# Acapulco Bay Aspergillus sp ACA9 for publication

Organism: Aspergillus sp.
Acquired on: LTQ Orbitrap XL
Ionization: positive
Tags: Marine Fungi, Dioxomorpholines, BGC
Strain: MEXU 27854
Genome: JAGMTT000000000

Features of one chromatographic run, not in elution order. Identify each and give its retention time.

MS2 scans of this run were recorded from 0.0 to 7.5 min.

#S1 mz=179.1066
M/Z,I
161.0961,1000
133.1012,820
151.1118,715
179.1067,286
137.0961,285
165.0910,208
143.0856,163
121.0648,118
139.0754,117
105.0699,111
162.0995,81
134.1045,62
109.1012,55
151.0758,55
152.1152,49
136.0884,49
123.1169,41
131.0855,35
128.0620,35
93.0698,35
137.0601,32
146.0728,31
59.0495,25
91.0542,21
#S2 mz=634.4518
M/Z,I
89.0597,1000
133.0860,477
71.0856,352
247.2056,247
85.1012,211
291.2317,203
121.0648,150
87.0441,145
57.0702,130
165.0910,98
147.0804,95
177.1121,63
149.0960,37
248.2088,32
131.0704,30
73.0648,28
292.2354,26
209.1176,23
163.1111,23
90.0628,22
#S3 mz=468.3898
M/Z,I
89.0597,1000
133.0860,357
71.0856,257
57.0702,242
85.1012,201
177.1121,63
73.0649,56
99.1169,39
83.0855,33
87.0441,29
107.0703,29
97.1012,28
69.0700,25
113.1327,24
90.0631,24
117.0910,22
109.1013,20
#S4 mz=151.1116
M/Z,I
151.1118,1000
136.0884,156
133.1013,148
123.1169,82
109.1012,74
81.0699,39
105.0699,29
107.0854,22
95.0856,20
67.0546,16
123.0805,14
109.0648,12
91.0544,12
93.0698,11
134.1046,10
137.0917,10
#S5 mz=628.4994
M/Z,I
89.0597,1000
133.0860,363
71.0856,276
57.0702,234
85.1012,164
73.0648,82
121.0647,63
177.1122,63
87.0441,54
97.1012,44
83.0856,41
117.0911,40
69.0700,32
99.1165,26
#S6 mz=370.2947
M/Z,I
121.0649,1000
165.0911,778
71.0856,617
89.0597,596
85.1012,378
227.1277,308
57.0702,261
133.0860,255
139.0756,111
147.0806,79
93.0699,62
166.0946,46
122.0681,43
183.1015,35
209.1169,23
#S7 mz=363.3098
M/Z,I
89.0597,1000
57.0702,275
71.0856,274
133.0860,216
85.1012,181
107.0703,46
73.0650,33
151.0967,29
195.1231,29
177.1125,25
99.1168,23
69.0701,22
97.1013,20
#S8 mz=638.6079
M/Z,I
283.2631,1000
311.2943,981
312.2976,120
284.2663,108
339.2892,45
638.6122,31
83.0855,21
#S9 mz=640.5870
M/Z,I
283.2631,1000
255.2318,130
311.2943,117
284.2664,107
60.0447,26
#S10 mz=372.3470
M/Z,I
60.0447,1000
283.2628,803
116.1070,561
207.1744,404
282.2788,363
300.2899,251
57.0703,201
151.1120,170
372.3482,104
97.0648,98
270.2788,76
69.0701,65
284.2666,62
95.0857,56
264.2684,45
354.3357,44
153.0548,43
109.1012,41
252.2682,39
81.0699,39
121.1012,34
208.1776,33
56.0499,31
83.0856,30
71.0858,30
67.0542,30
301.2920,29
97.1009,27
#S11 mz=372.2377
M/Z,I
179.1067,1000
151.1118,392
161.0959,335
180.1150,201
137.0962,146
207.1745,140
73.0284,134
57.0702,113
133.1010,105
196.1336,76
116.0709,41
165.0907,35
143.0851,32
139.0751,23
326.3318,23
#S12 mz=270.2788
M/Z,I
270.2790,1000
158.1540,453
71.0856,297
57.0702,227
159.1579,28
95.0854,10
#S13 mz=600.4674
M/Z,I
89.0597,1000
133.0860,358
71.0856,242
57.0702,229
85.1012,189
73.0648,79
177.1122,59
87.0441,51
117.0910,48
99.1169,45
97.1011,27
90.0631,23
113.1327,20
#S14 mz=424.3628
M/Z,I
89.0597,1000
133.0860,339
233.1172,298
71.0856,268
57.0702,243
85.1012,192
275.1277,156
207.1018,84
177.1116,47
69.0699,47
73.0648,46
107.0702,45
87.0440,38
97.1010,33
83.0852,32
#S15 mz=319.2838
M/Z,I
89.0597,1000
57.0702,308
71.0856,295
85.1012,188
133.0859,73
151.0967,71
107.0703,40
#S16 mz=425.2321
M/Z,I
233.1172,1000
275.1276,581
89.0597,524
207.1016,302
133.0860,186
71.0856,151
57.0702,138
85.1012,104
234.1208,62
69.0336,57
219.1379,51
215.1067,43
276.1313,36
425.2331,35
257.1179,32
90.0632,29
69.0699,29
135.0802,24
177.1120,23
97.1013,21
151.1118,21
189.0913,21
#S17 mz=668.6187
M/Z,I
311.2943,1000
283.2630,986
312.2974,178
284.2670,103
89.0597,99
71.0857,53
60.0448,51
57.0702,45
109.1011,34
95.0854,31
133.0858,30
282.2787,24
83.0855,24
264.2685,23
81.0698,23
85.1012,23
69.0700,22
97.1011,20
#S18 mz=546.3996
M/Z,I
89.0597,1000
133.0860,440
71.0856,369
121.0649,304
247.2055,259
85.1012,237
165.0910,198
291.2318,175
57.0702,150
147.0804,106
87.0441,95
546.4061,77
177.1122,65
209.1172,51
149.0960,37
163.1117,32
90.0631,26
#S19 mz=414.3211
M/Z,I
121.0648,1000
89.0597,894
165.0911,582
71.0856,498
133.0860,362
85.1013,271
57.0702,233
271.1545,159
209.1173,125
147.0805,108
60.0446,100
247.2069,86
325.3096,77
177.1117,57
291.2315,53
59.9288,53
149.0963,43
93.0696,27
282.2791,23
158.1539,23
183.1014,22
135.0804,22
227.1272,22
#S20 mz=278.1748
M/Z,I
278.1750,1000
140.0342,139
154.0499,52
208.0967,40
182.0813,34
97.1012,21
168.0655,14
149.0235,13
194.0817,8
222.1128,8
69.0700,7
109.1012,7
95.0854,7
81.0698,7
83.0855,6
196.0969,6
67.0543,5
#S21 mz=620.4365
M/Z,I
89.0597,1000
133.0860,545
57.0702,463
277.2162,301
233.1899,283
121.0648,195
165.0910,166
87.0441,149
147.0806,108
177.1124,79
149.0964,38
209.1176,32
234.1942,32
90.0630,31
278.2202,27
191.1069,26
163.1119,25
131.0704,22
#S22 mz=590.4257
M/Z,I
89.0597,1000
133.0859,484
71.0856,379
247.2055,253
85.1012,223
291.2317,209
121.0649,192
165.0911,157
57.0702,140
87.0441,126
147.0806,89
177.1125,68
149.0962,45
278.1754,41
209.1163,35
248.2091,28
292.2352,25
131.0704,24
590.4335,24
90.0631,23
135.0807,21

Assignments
S1 (179.1066): Composition C11H15O2+; not identified further. RT 4.9 min.
Peak assignments: 179.1067: C11H15O2+ precursor; 165.0910: C10H13O2+ (loss of CH2); 161.0961: C11H13O+ (loss of H2O); 151.1118: C10H15O+ (loss of CO); 151.0758: C9H11O2+ (loss of C2H4); 143.0856: C11H11+ (loss of 2 H2O); 139.0754: C8H11O2+ (loss of C3H4); 137.0961: C9H13O+ (loss of C2H2O); 133.1012: C10H13+ (loss of CH2O2); 123.1169: C9H15+ (loss of C2O2); 121.0648: C8H9O+ (loss of C3H6O); 109.1012: C8H13+ (loss of C3H2O2); 105.0699: C8H9+ (loss of C3H6O2)
S2 (634.4518): Neutral formula C33H60O10 ([M+NH4]+); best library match Nonoxynol-9, SMILES CCCCCCCCCc1ccc(OCCOCCOCCOCCOCCOCCOCCOCCOCCO)cc1. Class: Phenol ethers. RT 5.1 min.
Peak assignments: 291.2317: C19H31O2+ (*CCOCCOc1ccc(CCCCCCCCC)cc1); 247.2056: C17H27O+ (*CCOc1ccc(CCCCCCCCC)cc1); 209.1176: C12H17O3+; 177.1121: C8H17O4+ (*CCOCCOCCOCCO); 165.0910: C10H13O2+; 163.1111: C11H15O+; 149.0960: C10H13O+; 147.0804: C10H11O+; 133.0860: C6H13O3+ (*CCOCCOCCO); 131.0704: C6H11O3+; 121.0648: C8H9O+; 89.0597: C4H9O2+ (*CCOCCO); 87.0441: C4H7O2+; 85.1012: C6H13+ (*CCCCCC); 71.0856: C5H11+ (*CCCCC); 57.0702: C4H9+ (*CCCC)
S3 (468.3898): Ion C24H54NO7+, likely [M+NH4]+ of C24H50O7; structure open. Likely class: Organooxygen compounds. RT 6.1 min.
Candidates for C24H50O7 [M+NH4]+, with the chance of each: Hexaethylene glycol monododecyl ether, CCCCCCCCCCCCOCCOCCOCCOCCOCCOCCO (55%); not listed (45%)
Peak assignments: 85.1012: C6H13+; 73.0649: C4H9O+; 71.0856: C5H11+; 57.0702: C4H9+
S4 (151.1116): Composition C10H15O+; not identified further. RT 5.0 min.
Peak assignments: 151.1118: C10H15O+ precursor; 136.0884: C9H12O+•; 133.1013: C10H13+ (loss of H2O); 123.1169: C9H15+ (loss of CO); 123.0805: C8H11O+ (loss of C2H4); 109.1012: C8H13+ (loss of C2H2O); 109.0648: C7H9O+ (loss of C3H6); 107.0854: C8H11+ (loss of C2H4O); 105.0699: C8H9+ (loss of C2H6O); 95.0856: C7H11+ (loss of C3H4O); 93.0698: C7H9+ (loss of C3H6O); 91.0544: C7H7+ (loss of C3H8O); 81.0699: C6H9+ (loss of C4H6O); 67.0546: C5H7+ (loss of C5H8O)
S5 (628.4994): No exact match. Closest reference: Polidocanol, CCCCCCCCCCCCOCCOCCOCCOCCOCCOCCOCCOCCOCCO ([M+NH4]+ 600.4681), shifted by +28.0313 (+C2H4). That gives C32H66O10 ([M+NH4]+). Most simply C2H4 more (chain two carbons longer, or two methyls), position undetermined. The formula is firmer than the structure. RT 5.9 min.
Peak assignments: 177.1122: C8H17O4+; 133.0860: C6H13O3+; 117.0911: C6H13O2+; 99.1165: C7H15+; 97.1012: C7H13+; 89.0597: C4H9O2+; 87.0441: C4H7O2+; 85.1012: C6H13+; 83.0856: C6H11+; 73.0648: C4H9O+; 71.0856: C5H11+; 69.0700: C5H9+; 57.0702: C4H9+
S6 (370.2947): Ion C21H40NO4+, likely [M+NH4]+ of C21H36O4; structure open. Confidence 0.96. RT 5.2 min.
Candidates for C21H36O4 [M+NH4]+, with the chance of each: CCCCCCC(C)(C)c1ccc(OCCOCCOCCO)cc1 (30%); not listed (70%)
Peak assignments: 227.1277: C12H19O4+ (loss of C9H21N); 165.0911: C10H13O2+; 147.0806: C10H11O+; 139.0756: C8H11O2+; 121.0649: C8H9O+; 93.0699: C7H9+; 85.1012: C6H13+; 71.0856: C5H11+; 57.0702: C4H9+
S7 (363.3098): Neutral formula C20H42O5 ([M+H]+); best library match 3,6,9,12-Tetraoxatetracosan-1-ol, SMILES C(CO)OCCOCCOCCOCCCCCCCCCCCC. The spectrum does not place double bonds or branches. RT 5.4 min.
Peak assignments: 195.1231: C8H19O5+ (loss of C12H24); 151.0967: C6H15O4+; 107.0703: C4H11O3+; 99.1168: C7H15+; 97.1013: C7H13+; 85.1012: C6H13+; 73.0650: C4H9O+; 71.0856: C5H11+; 69.0701: C5H9+; 57.0702: C4H9+
S8 (638.6079): Composition C40H80NO4+; not identified further. Confidence 0.95. RT 6.1 min.
Peak assignments: 638.6122: C40H80NO4+ precursor; 339.2892: C21H39O3+; 311.2943: C20H39O2+; 283.2631: C18H35O2+
S9 (640.5870): Ion formula probably C39H78NO5+. RT 6.0 min.
Peak assignments: 311.2943: C20H39O2+; 283.2631: C18H35O2+; 255.2318: C16H31O2+
S10 (372.3470): Ion C22H46NO3+, likely [M+H]+ of C22H45NO3; structure open. RT 4.8 min.
Peak assignments: 372.3482: C22H46NO3+ precursor; 354.3357: C22H44NO2+ (loss of H2O); 300.2899: C18H38NO2+ (loss of C4H8O); 283.2628: C18H35O2+ (loss of C4H11NO); 282.2788: C18H36NO+ (loss of C4H10O2); 270.2788: C17H36NO+ (loss of C5H10O2); 151.1120: C10H15O+; 116.1070: C6H14NO+; 109.1012: C8H13+; 97.0648: C6H9O+; 95.0857: C7H11+; 69.0701: C5H9+; 60.0447: C2H6NO+; 57.0703: C4H9+
S11 (372.2377): Formula only (level 4): ion C19H34NO6+; adduct uncertain. RT 5.0 min.
Peak assignments: 207.1745: C14H23O+ (loss of C5H11NO5); 196.1336: C11H18NO2+ (loss of C8H16O4); 180.1150: C11H16O2+•; 179.1067: C11H15O2+ (loss of C8H19NO4); 161.0959: C11H13O+; 151.1118: C10H15O+; 137.0962: C9H13O+; 133.1010: C10H13+; 116.0709: C5H10NO2+; 73.0284: C3H5O2+; 57.0702: C4H9+
S12 (270.2788): Ion C17H36NO+, likely [M+H]+ of C17H35NO; structure open. RT 5.8 min.
Candidates for C17H35NO [M+H]+, with the chance of each: N,N-bis(2-ethylhexyl)formamide, CCCCC(CC)CN(C=O)CC(CC)CCCC (28%); N,N-dioctylformamide, CCCCCCCCN(C=O)CCCCCCCC (6%); N-octylnonanamide, CCCCCCCCNC(=O)CCCCCCCC (4%); not listed (62%)
Peak assignments: 270.2790: C17H36NO+ precursor; 158.1540: C9H20NO+ (loss of C8H16); 71.0856: C5H11+ (loss of C12H25NO); 57.0702: C4H9+
S13 (600.4674): Putatively Polidocanol (C30H62O10, [M+NH4]+): CCCCCCCCCCCCOCCOCCOCCOCCOCCOCCOCCOCCOCCO Branching and double-bond position are not determined by this spectrum. Compound class: Organic oxygen compounds / Organooxygen compounds. RT 5.3 min.
Peak assignments: 177.1122: C8H17O4+; 133.0860: C6H13O3+; 117.0910: C6H13O2+; 113.1327: C8H17+; 99.1169: C7H15+; 97.1011: C7H13+; 89.0597: C4H9O2+; 87.0441: C4H7O2+; 85.1012: C6H13+; 73.0648: C4H9O+; 71.0856: C5H11+; 57.0702: C4H9+
S14 (424.3628): Laureth-5, CCCCCCCCCCCCOCCOCCOCCOCCOCCO or a close isomer (C22H46O6, [M+NH4]+). Likely class: Organooxygen compounds. RT 5.5 min.
Candidates for C22H46O6 [M+NH4]+, with the chance of each: Laureth-5, CCCCCCCCCCCCOCCOCCOCCOCCOCCO (44%); CCCCCC(C)CCCCCOCCOCCOCCOCCOCCO (7%); CCCCCCCCC(C)CCOCCOCCOCCOCCOCCO (6%); CCCCCCC(C)CCCCOCCOCCOCCOCCOCCO (3%); not listed (40%)
Peak assignments: 107.0702: C4H11O3+; 85.1012: C6H13+; 73.0648: C4H9O+; 71.0856: C5H11+; 69.0699: C5H9+; 57.0702: C4H9+
S15 (319.2838): C18H38O4, seen as [M+H]+. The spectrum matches Triethylene Glycol Monododecyl Ether, CCCCCCCCCCCCOCCOCCOCCO (MSI level 2). The spectrum does not place double bonds or branches. RT 5.4 min.
Peak assignments: 151.0967: C6H15O4+ (loss of C12H24); 107.0703: C4H11O3+; 85.1012: C6H13+; 71.0856: C5H11+; 57.0702: C4H9+
S16 (425.2321): Ion C26H33O5+, likely [M+H]+ of C26H32O5; structure open. RT 6.2 min.
Peak assignments: 425.2331: C26H33O5+ precursor; 275.1276: C16H19O4+ (loss of C10H14O); 233.1172: C14H17O3+ (loss of C12H16O2); 219.1379: C14H19O2+; 215.1067: C14H15O2+; 207.1016: C12H15O3+; 85.1012: C6H13+; 71.0856: C5H11+; 69.0336: C4H5O+; 57.0702: C4H9+
S17 (668.6187): Ion formula probably C41H82NO5+. RT 6.2 min.
Peak assignments: 311.2943: C20H39O2+; 283.2630: C18H35O2+; 71.0857: C5H11+; 57.0702: C4H9+
S18 (546.3996): Ion C29H56NO8+, likely [M+NH4]+ of C29H52O8; structure open. Likely class: Phenol ethers. Confidence 0.98. RT 5.1 min.
Candidates for C29H52O8 [M+NH4]+, with the chance of each: CCCCCCCCCc1ccc(OCCOCCOCCOCCOCCOCCOCCO)cc1 (49%); CCCCCCC(C)(C)c1ccc(OCCOCCOCCOCCOCCOCCOCCO)cc1 (6%); CCC(C)CCC(CC)c1ccc(OCCOCCOCCOCCOCCOCCOCCO)cc1 (5%); CC(C)CCCCCCc1ccc(OCCOCCOCCOCCOCCOCCOCCO)cc1 (3%); not listed (37%)
Peak assignments: 546.4061: C29H56NO8+ precursor; 291.2318: C19H31O2+; 247.2055: C17H27O+; 209.1172: C12H17O3+; 165.0910: C10H13O2+; 147.0804: C10H11O+; 121.0649: C8H9O+; 87.0441: C4H7O2+; 85.1012: C6H13+; 71.0856: C5H11+; 57.0702: C4H9+
S19 (414.3211): Composition C23H44NO5+; not identified further. Confidence 1.00. RT 5.2 min.
Peak assignments: 325.3096: C21H41O2+ (loss of C2H3NO3); 271.1545: C14H23O5+ (loss of C9H21N); 209.1173: C12H17O3+; 165.0911: C10H13O2+; 149.0963: C10H13O+; 147.0805: C10H11O+; 121.0648: C8H9O+; 85.1013: C6H13+; 71.0856: C5H11+; 57.0702: C4H9+
S20 (278.1748): Ion C16H24NO3+, likely [M+H]+ of C16H23NO3; structure open. Confidence 0.89. RT 5.7 min.
Candidates for C16H23NO3 [M+H]+, with the chance of each: Cordypyridone B, C=CC1(C)CC(C)CC(C)C1c1c(O)ccn(O)c1=O (33%); CC1CC(C)C2c3c(ccn(O)c3=O)OC(C)C2(C)C1 (16%); C=CCC1CC(C)CC(C)C1c1c(O)ccn(O)c1=O (12%); Hypocrellutin A, CC1CC(C)C2c3c(ccn(O)c3=O)OC(C)(C1)C2C (10%); not listed (29%)
Peak assignments: 278.1750: C16H24NO3+ precursor; 222.1128: C12H16NO3+ (loss of C4H8); 208.0967: C11H14NO3+ (loss of C5H10); 196.0969: C10H14NO3+ (loss of C6H10); 194.0817: C10H12NO3+ (loss of C6H12); 182.0813: C9H12NO3+ (loss of C7H12); 168.0655: C8H10NO3+ (loss of C8H14); 154.0499: C7H8NO3+ (loss of C9H16); 149.0235: C8H5O3+ (loss of C8H19N); 140.0342: C6H6NO3+ (loss of C10H18); 109.1012: C8H13+ (loss of C8H11NO3); 97.1012: C7H13+ (loss of C9H11NO3); 95.0854: C7H11+ (loss of C9H13NO3); 83.0855: C6H11+ (loss of C10H13NO3); 81.0698: C6H9+ (loss of C10H15NO3); 69.0700: C5H9+
S21 (620.4365): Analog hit: Nonoxynol-9 | CCCCCCCCCc1ccc(OCCOCCOCCOCCOCCOCCOCCOCCOCCO)cc1 | [M+NH4]+ | delta -14.0157 | -CH2. Likely C32H58O10, observed as [M+NH4]+. Reads as one CH2 fewer (demethylated form or lower homolog). The link is tentative. RT 4.7 min.
Peak assignments: 277.2162: C18H29O2+; 233.1899: C16H25O+; 209.1176: C12H17O3+; 191.1069: C12H15O2+; 177.1124: C8H17O4+; 165.0910: C10H13O2+; 163.1119: C11H15O+; 149.0964: C10H13O+; 147.0806: C10H11O+; 133.0860: C6H13O3+; 131.0704: C6H11O3+; 121.0648: C8H9O+; 89.0597: C4H9O2+; 87.0441: C4H7O2+; 57.0702: C4H9+
S22 (590.4257): Level 3: related to the [M+NH4]+ ion of Nonoxynol-9, CCCCCCCCCc1ccc(OCCOCCOCCOCCOCCOCCOCCOCCOCCO)cc1, with -C2H4O (-44.0262 Da). Formula C31H56O9, [M+NH4]+. Treat the relationship as a lead only. RT 5.1 min.
Peak assignments: 291.2317: C19H31O2+; 247.2055: C17H27O+; 209.1163: C12H17O3+; 165.0911: C10H13O2+; 149.0962: C10H13O+; 147.0806: C10H11O+; 135.0807: C9H11O+; 131.0704: C6H11O3+; 121.0649: C8H9O+; 87.0441: C4H7O2+; 85.1012: C6H13+; 71.0856: C5H11+; 57.0702: C4H9+
